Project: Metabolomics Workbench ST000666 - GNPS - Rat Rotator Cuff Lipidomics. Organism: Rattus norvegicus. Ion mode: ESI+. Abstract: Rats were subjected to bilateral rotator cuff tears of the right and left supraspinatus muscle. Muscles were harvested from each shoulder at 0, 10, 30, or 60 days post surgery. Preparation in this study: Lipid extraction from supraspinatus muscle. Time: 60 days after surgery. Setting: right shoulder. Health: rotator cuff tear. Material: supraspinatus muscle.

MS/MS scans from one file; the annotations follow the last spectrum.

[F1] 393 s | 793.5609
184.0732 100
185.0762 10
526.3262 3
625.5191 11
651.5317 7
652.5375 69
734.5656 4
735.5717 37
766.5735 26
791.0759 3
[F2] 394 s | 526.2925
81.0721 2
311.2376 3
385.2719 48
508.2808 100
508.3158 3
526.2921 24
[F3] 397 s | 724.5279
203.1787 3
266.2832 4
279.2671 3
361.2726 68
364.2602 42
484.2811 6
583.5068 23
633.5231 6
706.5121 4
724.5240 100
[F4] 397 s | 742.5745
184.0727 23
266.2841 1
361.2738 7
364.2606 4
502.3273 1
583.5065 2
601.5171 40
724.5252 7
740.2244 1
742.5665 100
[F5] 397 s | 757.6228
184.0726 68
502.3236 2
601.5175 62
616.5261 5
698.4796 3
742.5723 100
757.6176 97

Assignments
F1 (793.5609): No confident match or formula.
F2 (526.2925): Fragments are those of a lysophosphatidylethanolamine. Mass fits LPE 22:6, C27H44NO7P, as [M+H]+.
Peak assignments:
m/z 508.2808 C27H43NO6P+ (H2O lost)
m/z 526.2921 C27H45NO7P+ (precursor)
F3 (724.5279): Ion formula C41H75NO7P+; adduct and structure open. Class: Glycerophospholipids.
Peak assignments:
m/z 203.1787 C15H23+
m/z 266.2832 C18H36N+
m/z 279.2671 C19H35O+
m/z 361.2726 C23H37O3+
m/z 364.2602 C18H39NO4P+
m/z 484.2811 C25H43NO6P+
m/z 583.5068 C39H67O3+ (C2H8NO4P lost)
m/z 706.5121 C41H73NO6P+ (H2O lost)
m/z 724.5240 C41H75NO7P+ (precursor)
F4 (742.5745): ether phosphatidylcholine; PC O-34:3; C42H80NO7P; [M+H]+.
Peak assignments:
m/z 184.0727 C5H15NO4P+
m/z 361.2738 C23H37O3+
m/z 364.2606 C18H39NO4P+
m/z 583.5065 C39H67O3+ (C3H14NO4P lost)
m/z 601.5171 C39H69O4+ (C3H12NO3P lost)
m/z 742.5665 C42H81NO7P+ (precursor)
F5 (757.6228): [M+H]+ of SM 38:2;O2, C43H85N2O6P (rule-based lipid annotation).
Peak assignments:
m/z 184.0726 C5H15NO4P+
m/z 757.6176 C43H86N2O6P+ (precursor)
